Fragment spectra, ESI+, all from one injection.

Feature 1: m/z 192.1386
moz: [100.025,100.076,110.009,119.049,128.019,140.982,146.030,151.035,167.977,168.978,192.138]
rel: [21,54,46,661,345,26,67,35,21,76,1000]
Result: Ion formula C12H18NO+; adduct and structure open. It comes off at 17.6 min.
Assigned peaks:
  m/z 100.076 C5H10NO+
  m/z 119.049 C8H7O+
  m/z 192.138 C12H18NO+ (precursor)

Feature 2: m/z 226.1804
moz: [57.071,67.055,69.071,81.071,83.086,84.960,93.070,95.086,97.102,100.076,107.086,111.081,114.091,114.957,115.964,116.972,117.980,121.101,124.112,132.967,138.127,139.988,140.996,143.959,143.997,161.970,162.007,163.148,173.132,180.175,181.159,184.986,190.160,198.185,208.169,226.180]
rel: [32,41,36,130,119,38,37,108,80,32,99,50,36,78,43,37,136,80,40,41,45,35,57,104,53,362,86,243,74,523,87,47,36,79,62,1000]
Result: Ion formula C13H24NO2+; adduct and structure open. It comes off at 17.7 min.
Assigned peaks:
  m/z 57.071 C4H9+
  m/z 67.055 C5H7+
  m/z 69.071 C5H9+
  m/z 81.071 C6H9+
  m/z 83.086 C6H11+
  m/z 93.070 C7H9+
  m/z 95.086 C7H11+
  m/z 97.102 C7H13+
  m/z 100.076 C5H10NO+
  m/z 107.086 C8H11+
  m/z 111.081 C7H11O+
  m/z 114.091 C6H12NO+
  m/z 121.101 C9H13+
  m/z 124.112 C8H14N+
  m/z 138.127 C9H16N+
  m/z 163.148 C12H19+
  m/z 173.132 C13H17+
  m/z 180.175 C12H22N+
  m/z 181.159 C12H21O+
  m/z 190.160 C13H20N+
  m/z 198.185 C12H24NO+
  m/z 208.169 C13H22NO+
  m/z 226.180 C13H24NO2+ (precursor)
Ranked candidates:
  13-amino-13-oxotridecanoic acid, NC(=O)CCCCCCCCCCCC(=O)O as [M+H-H2O]+ (in silico): 0.09
  azacyclotetradecane-2,14-dione, O=C1CCCCCCCCCCCC(=O)N1 as [M+H]+: 0.05
  other: 0.86

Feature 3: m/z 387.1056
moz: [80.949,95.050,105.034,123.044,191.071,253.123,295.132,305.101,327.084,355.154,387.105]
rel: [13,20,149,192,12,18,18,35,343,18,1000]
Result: Ion C18H20NaO8+, likely [M+Na]+ of C18H20O8; structure open. Class: Benzene and substituted derivatives. It comes off at 17.8 min.
Assigned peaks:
  m/z 95.050 C6H7O+
  m/z 105.034 C7H5O+
  m/z 123.044 C7H7O2+
  m/z 305.101 C14H18NaO6+
  m/z 327.084 C16H16NaO6+
  m/z 387.105 C18H20NaO8+ (precursor)
Ranked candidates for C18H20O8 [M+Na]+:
  CC(=O)OC1C=CC(O)C(O)(COC(=O)c2ccccc2)C1OC(C)=O: 0.14
  CC(=O)OC1C=CC(OC(C)=O)C(O)(COC(=O)c2ccccc2)C1O: 0.07
  CC(=O)OC1C=CC(O)C(OC(C)=O)C1(O)COC(=O)c1ccccc1 (in silico): 0.03
  other: 0.76

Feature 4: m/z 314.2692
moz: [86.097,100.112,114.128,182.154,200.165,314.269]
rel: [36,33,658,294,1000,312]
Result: Ion formula C18H36NO3+; adduct and structure open. It comes off at 17.9 min.
Assigned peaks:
  m/z 114.128 C7H16N+
  m/z 182.154 C11H20NO+
  m/z 200.165 C11H22NO2+
  m/z 314.269 C18H36NO3+ (precursor)

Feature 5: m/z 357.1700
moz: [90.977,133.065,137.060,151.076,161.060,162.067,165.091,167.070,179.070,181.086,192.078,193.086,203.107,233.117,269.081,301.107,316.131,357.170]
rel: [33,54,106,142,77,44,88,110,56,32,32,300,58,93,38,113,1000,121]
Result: Ion formula C21H25O5+; adduct and structure open. It comes off at 17.9 min.
Assigned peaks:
  m/z 133.065 C9H9O+
  m/z 137.060 C8H9O2+
  m/z 151.076 C9H11O2+
  m/z 161.060 C10H9O2+
  m/z 165.091 C10H13O2+
  m/z 167.070 C9H11O3+
  m/z 179.070 C10H11O3+
  m/z 193.086 C11H13O3+
  m/z 203.107 C13H15O2+
  m/z 233.117 C14H17O3+
  m/z 301.107 C17H17O5+
  m/z 316.131 C18H20O5+•
  m/z 357.170 C21H25O5+ (precursor)

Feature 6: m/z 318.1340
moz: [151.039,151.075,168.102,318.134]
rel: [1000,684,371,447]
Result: Ion C17H20NO5+, likely [M+H]+ of C17H19NO5; structure open. It comes off at 18.0 min.
Assigned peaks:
  m/z 151.039 C8H7O3+
  m/z 151.075 C9H11O2+
  m/z 168.102 C9H14NO2+
  m/z 318.134 C17H20NO5+ (precursor)

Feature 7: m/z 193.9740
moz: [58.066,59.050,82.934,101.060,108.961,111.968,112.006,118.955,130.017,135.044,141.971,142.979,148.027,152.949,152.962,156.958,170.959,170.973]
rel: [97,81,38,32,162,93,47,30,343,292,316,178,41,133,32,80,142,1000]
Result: Not annotated. It comes off at 18.1 min.

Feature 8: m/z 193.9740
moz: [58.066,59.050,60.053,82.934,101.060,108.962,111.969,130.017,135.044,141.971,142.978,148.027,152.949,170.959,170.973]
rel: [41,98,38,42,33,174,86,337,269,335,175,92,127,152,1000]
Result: Unassigned. It comes off at 18.2 min.

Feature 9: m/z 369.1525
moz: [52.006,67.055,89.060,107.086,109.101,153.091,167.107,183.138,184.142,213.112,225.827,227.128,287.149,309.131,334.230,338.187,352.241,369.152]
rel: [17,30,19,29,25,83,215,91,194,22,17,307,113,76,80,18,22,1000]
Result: Ion C16H26NaO8+, likely [M+Na]+ of C16H26O8; structure open. It comes off at 18.2 min.
Assigned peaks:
  m/z 67.055 C5H7+
  m/z 89.060 C4H9O2+
  m/z 107.086 C8H11+
  m/z 109.101 C8H13+
  m/z 153.091 C9H13O2+
  m/z 167.107 C10H15O2+
  m/z 183.138 C11H19O2+
  m/z 213.112 C11H17O4+
  m/z 227.128 C12H19O4+
  m/z 287.149 C14H23O6+
  m/z 309.131 C14H22NaO6+
  m/z 369.152 C16H26NaO8+ (precursor)
Ranked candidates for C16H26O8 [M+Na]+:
  2,7,8-triacetyloxyoctyl acetate, CC(=O)OCC(CCCCC(COC(C)=O)OC(C)=O)OC(C)=O: 0.06
  COC(=O)C(C)(CCOC(C)=O)CC(CCOC(C)=O)OC(C)=O: 0.05
  [6-acetyloxy-2,5-bis(acetyloxymethyl)hexyl] acetate, CC(=O)OCC(CCC(COC(C)=O)COC(C)=O)COC(C)=O: 0.04
  other: 0.85

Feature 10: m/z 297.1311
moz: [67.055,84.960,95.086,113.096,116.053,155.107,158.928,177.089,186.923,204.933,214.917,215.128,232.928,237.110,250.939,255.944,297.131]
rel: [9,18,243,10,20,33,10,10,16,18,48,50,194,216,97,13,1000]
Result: Ion C13H22NaO6+, likely [M+Na]+ of C13H22O6; structure open. It comes off at 18.2 min.
Assigned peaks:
  m/z 95.086 C7H11+
  m/z 155.107 C9H15O2+
  m/z 177.089 C9H14NaO2+
  m/z 215.128 C11H19O4+
  m/z 237.110 C11H18NaO4+
  m/z 297.131 C13H22NaO6+ (precursor)
Ranked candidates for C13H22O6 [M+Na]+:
  2,2-bis(acetyloxymethyl)pentyl acetate, CCCC(COC(C)=O)(COC(C)=O)COC(C)=O: 0.14
  4,7-diacetyloxyheptyl acetate, CC(=O)OCCCC(CCCOC(C)=O)OC(C)=O: 0.06
  (3,5-diacetyloxy-2,4-dimethylpentyl) acetate, CC(=O)OCC(C)C(OC(C)=O)C(C)COC(C)=O: 0.06
  CCCCC(OC(C)=O)C(COC(C)=O)OC(C)=O (in silico): 0.06
  other: 0.68

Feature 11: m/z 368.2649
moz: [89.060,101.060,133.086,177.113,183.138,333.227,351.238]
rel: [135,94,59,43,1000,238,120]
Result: Tentative composition C17H38NO7+. It comes off at 18.3 min.
Assigned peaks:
  m/z 89.060 C4H9O2+
  m/z 101.060 C5H9O2+
  m/z 133.086 C6H13O3+
  m/z 177.113 C8H17O4+
  m/z 183.138 C11H19O2+
  m/z 351.238 C17H35O7+

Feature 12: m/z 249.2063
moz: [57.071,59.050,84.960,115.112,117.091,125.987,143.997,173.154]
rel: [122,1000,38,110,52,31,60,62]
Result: Ion formula C13H29O4+; adduct and structure open. Class: Organooxygen compounds. It comes off at 18.3 min.
Assigned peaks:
  m/z 57.071 C4H9+
  m/z 59.050 C3H7O+
  m/z 115.112 C7H15O+
  m/z 117.091 C6H13O2+
  m/z 173.154 C10H21O2+

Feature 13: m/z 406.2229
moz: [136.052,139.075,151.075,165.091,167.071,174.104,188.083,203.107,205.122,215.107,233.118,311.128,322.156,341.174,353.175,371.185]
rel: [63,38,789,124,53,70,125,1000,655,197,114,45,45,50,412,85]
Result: Ion C22H32NO6+, likely [M+NH4]+ of C22H28O6; structure open. It comes off at 18.3 min.
Assigned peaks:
  m/z 151.075 C9H11O2+
  m/z 165.091 C10H13O2+
  m/z 167.071 C9H11O3+
  m/z 188.083 C12H12O2+•
  m/z 203.107 C13H15O2+
  m/z 205.122 C13H17O2+
  m/z 215.107 C14H15O2+
  m/z 233.118 C14H17O3+
  m/z 311.128 C19H19O4+
  m/z 341.174 C21H25O4+
  m/z 353.175 C22H25O4+

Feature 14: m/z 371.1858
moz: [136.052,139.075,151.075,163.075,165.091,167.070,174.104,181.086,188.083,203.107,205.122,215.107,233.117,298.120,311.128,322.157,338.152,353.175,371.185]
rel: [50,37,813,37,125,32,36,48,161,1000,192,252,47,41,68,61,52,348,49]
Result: Ion formula C22H27O5+; adduct and structure open. It comes off at 18.3 min.
Assigned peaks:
  m/z 151.075 C9H11O2+
  m/z 165.091 C10H13O2+
  m/z 181.086 C10H13O3+
  m/z 188.083 C12H12O2+•
  m/z 203.107 C13H15O2+
  m/z 205.122 C13H17O2+
  m/z 215.107 C14H15O2+
  m/z 311.128 C19H19O4+
  m/z 353.175 C22H25O4+
  m/z 371.185 C22H27O5+ (precursor)

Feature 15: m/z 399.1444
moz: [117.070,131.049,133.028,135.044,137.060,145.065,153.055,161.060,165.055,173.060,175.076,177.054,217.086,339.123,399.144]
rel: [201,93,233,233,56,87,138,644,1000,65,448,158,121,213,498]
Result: Ion formula C22H23O7+; adduct and structure open. It comes off at 18.5 min.
Assigned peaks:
  m/z 117.070 C9H9+
  m/z 131.049 C9H7O+
  m/z 133.028 C8H5O2+
  m/z 135.044 C8H7O2+
  m/z 137.060 C8H9O2+
  m/z 145.065 C10H9O+
  m/z 153.055 C8H9O3+
  m/z 161.060 C10H9O2+
  m/z 165.055 C9H9O3+
  m/z 173.060 C11H9O2+
  m/z 175.076 C11H11O2+
  m/z 177.054 C10H9O3+
  m/z 217.086 C13H13O3+
  m/z 339.123 C20H19O5+
  m/z 399.144 C22H23O7+ (precursor)

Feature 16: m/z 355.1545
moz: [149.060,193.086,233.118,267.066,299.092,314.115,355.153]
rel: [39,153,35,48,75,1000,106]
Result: Ion formula C21H23O5+; adduct and structure open. It comes off at 18.5 min.
Assigned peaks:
  m/z 193.086 C11H13O3+
  m/z 267.066 C16H11O4+
  m/z 299.092 C17H15O5+
  m/z 314.115 C18H18O5+•
  m/z 355.153 C21H23O5+ (precursor)

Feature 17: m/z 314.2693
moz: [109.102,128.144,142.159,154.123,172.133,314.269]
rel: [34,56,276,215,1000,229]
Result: Ion formula C18H36NO3+; adduct and structure open. It comes off at 18.7 min.
Assigned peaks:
  m/z 128.144 C8H18N+
  m/z 142.159 C9H20N+
  m/z 154.123 C9H16NO+
  m/z 172.133 C9H18NO2+
  m/z 314.269 C18H36NO3+ (precursor)

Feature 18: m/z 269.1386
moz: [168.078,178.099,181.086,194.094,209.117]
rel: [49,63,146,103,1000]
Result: Ion C14H21O5+, likely [M+H]+ of C14H20O5; structure open. It comes off at 18.8 min.
Assigned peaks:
  m/z 181.086 C10H13O3+
  m/z 194.094 C11H14O3+•
  m/z 209.117 C12H17O3+

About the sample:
Organism or sample type: Piper nigrum
MS platform: Q Exactive
Run details: material: leaf
Study: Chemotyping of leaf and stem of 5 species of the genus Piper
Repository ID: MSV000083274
